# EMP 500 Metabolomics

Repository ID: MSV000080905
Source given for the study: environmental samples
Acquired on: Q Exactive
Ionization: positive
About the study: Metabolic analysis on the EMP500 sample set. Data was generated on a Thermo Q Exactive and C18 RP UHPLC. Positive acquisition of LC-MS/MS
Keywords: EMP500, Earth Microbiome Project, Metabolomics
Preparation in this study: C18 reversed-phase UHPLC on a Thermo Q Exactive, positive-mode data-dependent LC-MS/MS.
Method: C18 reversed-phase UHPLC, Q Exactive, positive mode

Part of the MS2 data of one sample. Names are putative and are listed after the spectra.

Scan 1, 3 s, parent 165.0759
ion 55.0548: 0.06 "C4H7+" | ion 57.0340: 0.25 "C3H5O+" | ion 61.0289: 0.20 "C2H5O2+" | ion 69.0339: 1.00 "C4H5O+ (loss of C2H8O4)" | ion 71.0495: 0.10 "C4H7O+ (loss of C2H6O4)" | ion 73.0288: 0.06 "C3H5O2+ (loss of C3H8O3)" | ion 81.0337: 0.09 "C5H5O+ (loss of CH8O4)" | ion 83.0493: 0.35 "C5H7O+ (loss of CH6O4)" | ion 85.0286: 0.39 "C4H5O2+ (loss of C2H8O3)" | ion 87.0443: 0.05 "C4H7O2+ (loss of C2H6O3)" | ion 91.0391: 0.06 "C3H7O3+ (loss of C3H6O2)" | ion 99.0441: 0.24 "C5H7O2+ (loss of CH6O3)" | ion 103.0389: 0.07 "C4H7O3+ (loss of C2H6O2)" | ion 111.0441: 0.23 "C6H7O2+ (loss of 3 H2O)" | ion 116.9663: 0.07 | ion 118.9631: 0.07 | ion 129.0548: 0.18 "C6H9O3+ (loss of 2 H2O)" | ion 139.9827: 0.05 | ion 141.9786: 0.31 | ion 142.9671: 0.90 | ion 147.0653: 0.19 "C6H11O4+ (loss of H2O)" | ion 165.0762: 0.20 "precursor"
Scan 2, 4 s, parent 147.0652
ion 55.0184: 0.08 "C3H3O+ (loss of C3H8O3)" | ion 55.0547: 0.10 "C4H7+ (loss of C2H4O4)" | ion 57.0340: 0.10 "C3H5O+ (loss of C3H6O3)" | ion 61.0289: 0.13 "C2H5O2+ (loss of C4H6O2)" | ion 69.0339: 1.00 "C4H5O+ (loss of C2H6O3)" | ion 71.0495: 0.19 "C4H7O+ (loss of C2H4O3)" | ion 73.0286: 0.07 "C3H5O2+ (loss of C3H6O2)" | ion 81.0338: 0.08 "C5H5O+ (loss of CH6O3)" | ion 83.0493: 0.37 "C5H7O+ (loss of CH2O2 + H2O)" | ion 85.0286: 0.42 "C4H5O2+ (loss of C2H6O2)" | ion 87.0443: 0.10 "C4H7O2+ (loss of C2H4O2)" | ion 88.9527: 0.12 | ion 97.0076: 0.07 | ion 99.0441: 0.09 "C5H7O2+ (loss of CH4O2)" | ion 103.0390: 0.42 "C4H7O3+ (loss of C2H4O)" | ion 111.0442: 0.18 "C6H7O2+ (loss of 2 H2O)" | ion 123.9647: 0.16 | ion 124.0151: 0.37 | ion 128.9511: 0.07 | ion 129.0542: 0.06 "C6H9O3+ (loss of H2O)" | ion 142.0258: 0.06 | ion 147.0653: 0.88 "precursor"
Scan 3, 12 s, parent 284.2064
ion 73.0286: 0.27 "C3H5O2+" | ion 89.0598: 1.00 "C4H9O2+" | ion 133.0862: 0.55 "C6H13O3+" | ion 151.0972: 0.04 "C6H15O4+" | ion 177.1116: 0.04 | ion 239.1491: 0.52 "C10H23O6+ (loss of C2H7N)"
Scan 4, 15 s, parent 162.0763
ion 58.0656: 1.00 "C3H8N+" | ion 59.0734: 0.60 | ion 60.0449: 0.74 "C2H6NO+" | ion 60.0813: 0.84 "C3H10N+" | ion 69.0338: 0.13 "C4H5O+ (loss of C2H7NO3)" | ion 70.0655: 0.39 "C4H8N+ (loss of C2H4O4)" | ion 71.0495: 0.99 "C4H7O+ (loss of C2H5NO3)" | ion 72.0447: 0.64 "C3H6NO+ (loss of C3H6O3)" | ion 84.0446: 0.97 "C4H6NO+ (loss of C2H6O3)" | ion 85.0286: 0.42 "C4H5O2+ (loss of C2H7NO2)" | ion 88.0395: 0.15 "C3H6NO2+ (loss of C3H6O2)" | ion 90.0551: 0.61 "C3H8NO2+ (loss of C3H4O2)" | ion 98.0602: 0.47 "C5H8NO+ (loss of CH2O2 + H2O)" | ion 102.0551: 0.51 "C4H8NO2+ (loss of C2H4O2)" | ion 102.0914: 0.16 | ion 103.0391: 0.34 "C4H7O3+ (loss of C2H5NO)" | ion 106.0501: 0.28 "C3H8NO3+ (loss of C3H4O)" | ion 116.0708: 0.46 "C5H10NO2+ (loss of CH2O2)" | ion 130.1228: 0.41 | ion 144.0658: 0.70 "C6H10NO3+ (loss of H2O)" | ion 144.1020: 0.16 | ion 162.0768: 0.40 "precursor"
Scan 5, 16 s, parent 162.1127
ion 58.0656: 0.10 "C3H8N+" | ion 59.0734: 0.06 | ion 60.0449: 0.07 "C2H6NO+" | ion 60.0812: 0.19 "C3H10N+" | ion 62.9822: 0.03 | ion 70.0655: 0.11 "C4H8N+ (loss of C3H8O3)" | ion 71.0495: 0.27 "C4H7O+ (loss of C3H9NO2)" | ion 72.0447: 0.05 "C3H6NO+ (loss of C4H10O2)" | ion 84.0446: 0.15 "C4H6NO+ (loss of C3H10O2)" | ion 85.0286: 0.04 "C4H5O2+ (loss of C3H11NO)" | ion 85.0649: 0.03 "C5H9O+ (loss of C2H7NO2)" | ion 88.0395: 0.03 "C3H6NO2+ (loss of C4H10O)" | ion 90.0551: 0.07 "C3H8NO2+ (loss of C4H8O)" | ion 98.0601: 0.03 "C5H8NO+ (loss of C2H8O2)" | ion 102.0551: 0.06 "C4H8NO2+ (loss of C3H8O)" | ion 102.0913: 0.02 "C5H12NO+ (loss of C2H4O2)" | ion 103.0391: 0.04 "C4H7O3+ (loss of C3H9N)" | ion 116.0707: 0.06 "C5H10NO2+ (loss of C2H6O)" | ion 130.1228: 0.11 | ion 144.0657: 0.09 | ion 144.1023: 0.02 "C7H14NO2+ (loss of H2O)" | ion 162.1127: 1.00 "precursor"
Scan 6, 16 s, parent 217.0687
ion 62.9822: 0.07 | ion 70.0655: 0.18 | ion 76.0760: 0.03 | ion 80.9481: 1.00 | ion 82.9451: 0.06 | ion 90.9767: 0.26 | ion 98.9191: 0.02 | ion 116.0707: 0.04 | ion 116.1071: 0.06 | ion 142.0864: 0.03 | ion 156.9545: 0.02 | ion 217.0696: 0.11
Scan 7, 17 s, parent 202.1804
ion 62.0605: 0.18 "C2H8NO+" | ion 70.0655: 0.01 | ion 81.0701: 0.02 "C6H9+" | ion 85.0649: 0.03 "C5H9O+" | ion 86.0966: 0.03 | ion 102.0915: 0.46 "C5H12NO+" | ion 123.1169: 0.02 "C9H15+ (loss of C2H9NO2)" | ion 146.1177: 0.02 "C7H16NO2+ (loss of C4H8)" | ion 202.1804: 1.00 "precursor"
Scan 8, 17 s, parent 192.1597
ion 56.0500: 0.02 | ion 58.0656: 0.02 | ion 59.0496: 0.07 "C3H7O+" | ion 60.0449: 0.04 | ion 62.9821: 0.02 | ion 69.0702: 0.02 | ion 74.0603: 0.12 | ion 81.0701: 0.02 "C6H9+" | ion 86.0602: 0.03 | ion 98.0603: 0.02 | ion 98.0965: 0.28 "C6H12N+ (loss of C3H10O3)" | ion 114.0551: 0.03 | ion 114.0915: 0.04 "C6H12NO+ (loss of C3H10O2)" | ion 116.0707: 0.06 | ion 116.1071: 0.12 "C6H14NO+ (loss of C3H8O2)" | ion 120.0657: 0.04 | ion 138.1280: 0.02 "C9H16N+ (loss of 3 H2O)" | ion 156.1385: 0.22 "C9H18NO+ (loss of 2 H2O)" | ion 160.9934: 0.02 | ion 174.1491: 0.81 "C9H20NO2+ (loss of H2O)" | ion 175.1525: 0.03 | ion 192.1596: 1.00 "precursor"
Scan 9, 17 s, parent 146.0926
ion 60.0561: 0.18 | ion 60.0813: 0.07 "C3H10N+ (loss of C2H2N2O2)" | ion 69.0338: 0.10 "C4H5O+ (loss of CH7N3O)" | ion 84.0446: 0.06 "C4H6NO+ (loss of CH6N2O)" | ion 84.0810: 0.31 | ion 86.0602: 0.50 "C4H8NO+ (loss of CH4N2O)" | ion 87.0442: 0.74 "C4H7O2+ (loss of CH5N3)" | ion 88.0394: 0.06 "C3H6NO2+ (loss of C2H6N2)" | ion 90.0550: 0.16 "C3H8NO2+ (loss of C2H4N2)" | ion 100.0758: 0.07 | ion 102.0551: 0.06 "C4H8NO2+ (loss of CH4N2)" | ion 104.0707: 0.27 "C4H10NO2+ (loss of CH2N2)" | ion 111.0554: 0.06 "C5H7N2O+ (loss of H2O + NH3)" | ion 113.9638: 0.06 | ion 114.0663: 0.06 "C4H8N3O+ (loss of CH4O)" | ion 122.0193: 0.20 | ion 124.0150: 0.12 | ion 128.0709: 0.06 | ion 128.0819: 0.12 "C5H10N3O+ (loss of H2O)" | ion 129.0659: 0.15 "C5H9N2O2+ (loss of NH3)" | ion 130.0864: 0.12 | ion 146.0925: 1.00 "precursor"
Scan 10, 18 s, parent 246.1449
ion 70.0655: 0.12 "C4H8N+" | ion 72.0811: 0.53 "C4H10N+" | ion 84.0445: 0.05 "C4H6NO+" | ion 84.0810: 0.03 | ion 86.0966: 1.00 "C5H12N+" | ion 87.0555: 0.03 | ion 102.0549: 0.05 "C4H8NO2+" | ion 102.0916: 0.06 "C5H12NO+" | ion 118.0863: 0.08 "C5H12NO2+" | ion 126.0550: 0.03 | ion 129.1023: 0.05 "C6H13N2O+" | ion 130.0501: 0.12 "C5H8NO3+" | ion 133.0609: 0.20 "C4H9N2O3+" | ion 143.1181: 0.11 "C7H15N2O+" | ion 147.0765: 0.23 "C5H11N2O3+ (loss of C5H9NO)" | ion 148.0605: 0.08 "C5H10NO4+ (loss of C5H10N2)" | ion 169.0973: 0.03 | ion 171.1136: 0.05 "C8H15N2O2+ (loss of C2H5NO2)" | ion 183.1127: 0.05 "C9H15N2O2+ (loss of CH5NO2)" | ion 228.1368: 0.04 | ion 229.1181: 0.10 "C10H17N2O4+ (loss of NH3)" | ion 246.1432: 0.07 "precursor"
Scan 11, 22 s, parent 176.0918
ion 55.0548: 0.04 "C4H7+" | ion 69.0339: 0.06 "C4H5O+" | ion 72.0811: 1.00 "C4H10N+" | ion 73.0844: 0.11 | ion 84.0446: 0.07 "C4H6NO+ (loss of C3H8O3)" | ion 84.9599: 0.09 | ion 85.0285: 0.06 "C4H5O2+ (loss of C3H9NO2)" | ion 87.0443: 0.04 "C4H7O2+ (loss of C3H7NO2)" | ion 98.0601: 0.05 "C5H8NO+ (loss of C2H6O3)" | ion 102.0552: 0.05 "C4H8NO2+ (loss of C3H6O2)" | ion 104.0707: 0.08 "C4H10NO2+ (loss of C3H4O2)" | ion 106.9920: 0.06 | ion 116.0707: 0.05 "C5H10NO2+ (loss of C2H4O2)" | ion 118.0863: 0.29 "C5H12NO2+ (loss of C2H2O2)" | ion 119.0899: 0.04 | ion 125.0027: 0.15 | ion 128.9509: 0.08 | ion 129.1023: 0.29 | ion 130.1062: 0.06 | ion 131.0192: 0.05 | ion 146.9616: 0.07 | ion 153.9369: 0.04
Scan 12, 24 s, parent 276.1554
ion 60.0448: 0.25 "C2H6NO+" | ion 72.0811: 1.00 "C4H10N+" | ion 73.0846: 0.06 | ion 74.0605: 0.14 "C3H8NO+" | ion 84.9598: 0.09 | ion 86.0603: 0.07 "C4H8NO+" | ion 86.0966: 0.85 "C5H12N+" | ion 118.0863: 0.13 "C5H12NO2+" | ion 120.0657: 0.07 "C4H10NO3+" | ion 129.1022: 0.22 "C6H13N2O+" | ion 131.0816: 0.29 "C5H11N2O2+" | ion 143.1180: 0.36 "C7H15N2O+" | ion 159.0766: 0.23 "C6H11N2O3+" | ion 159.1131: 0.78 "C7H15N2O2+" | ion 163.0719: 0.14 "C5H11N2O4+" | ion 171.1129: 0.09 "C8H15N2O2+" | ion 173.1288: 0.22 "C8H17N2O2+" | ion 177.0871: 0.31 "C6H13N2O4+ (loss of C5H9NO)" | ion 187.1081: 0.28 "C8H15N2O3+ (loss of C3H7NO2)" | ion 201.1240: 0.08 "C9H17N2O3+ (loss of C2H5NO2)" | ion 234.9612: 0.07 | ion 258.1449: 0.12 "C11H20N3O4+ (loss of H2O)"

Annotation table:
1 (165.0759): Ion formula C6H13O5+; adduct and structure open.
Chance of each structure: Mannitol, OCC(O)C(O)C(O)C(O)CO as [M+H-H2O]+ (30%); 1,5-anhydro-glucitol, OCC1OCC(O)C(O)C1O as [M+H]+ (8%); 2-(hydroxymethyl)pentane-1,2,3,4,5-pentol, OCC(O)C(O)C(O)(CO)CO as [M+H-H2O]+ (4%); OCC(O)C(O)C(O)CC(O)O as [M+H-H2O]+ (in silico) (3%); not listed (55%)
2 (147.0652): Ion formula C6H11O4+; adduct and structure open.
3 (284.2064): C12H30NO6+; most likely C12H26O6 as [M+NH4]+. No structure assigned.
Chance of each structure for C12H26O6 [M+NH4]+: 3,6,9,12,15-Pentaoxaheptadecan-1-ol, CCOCCOCCOCCOCCOCCO (54%); not listed (46%)
4 (162.0763): Ion formula C6H12NO4+; adduct and structure open.
5 (162.1127): Ion formula C7H16NO3+; adduct and structure open. (p = 1.00)
6 (217.0687): Not annotated.
7 (202.1804): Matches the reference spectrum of 4-Hydroxy-1-(2-hydroxyethyl)-2,2,6,6-tetramethylpiperidine. Formula C11H23NO2, ion [M+H]+, structure CC1(C)CC(O)CC(C)(C)N1CCO.
8 (192.1597): Level 3: C9H21NO3 | [M+H]+ | Triisopropanolamine or isomer | CC(O)CN(CC(C)O)CC(C)O
9 (146.0926): C5H12N3O2+; most likely C5H11N3O2 as [M+H]+. No structure assigned. Class: Carboxylic acids and derivatives. (p = 0.94).
Chance of each structure for C5H11N3O2 [M+H]+: 4-guanidinobutanoic acid, NC(N)=NCCCC(=O)O (44%); 4-(hydrazinylmethylideneamino)butanoic acid, NN=CNCCCC(=O)O (17%); not listed (39%)
10 (246.1449): C10H20N3O4+; most likely C10H19N3O4 as [M+H]+. No structure assigned.
Chance of each structure for C10H19N3O4 [M+H]+: Ile-Asn, CCC(C)C(N)C(=O)NC(CC(N)=O)C(=O)O (30%); leucylasparagine, CC(C)CC(N)C(=O)NC(CC(N)=O)C(=O)O (10%); not listed (60%)
11 (176.0918): C7H14NO4+; most likely C7H13NO4 as [M+H]+. No structure assigned. (p = 0.98).
Chance of each structure for C7H13NO4 [M+H]+: 2-[(2-hydroxyacetyl)amino]-3-methylbutanoic acid, CC(C)C(NC(=O)CO)C(=O)O (14%); not listed (86%)
12 (276.1554): C11H22N3O5+; most likely C11H21N3O5 as [M+H]+. No structure assigned. (p = 0.95).
Chance of each structure for C11H21N3O5 [M+H]+: Gly-Thr-Val, CC(C)C(NC(=O)C(NC(=O)CN)C(C)O)C(=O)O (28%); Ser-Ala-Val, CC(NC(=O)C(N)CO)C(=O)NC(C(=O)O)C(C)C (13%); Ala-Ser-Val, CC(N)C(=O)NC(CO)C(=O)NC(C(=O)O)C(C)C (3%); not listed (56%)
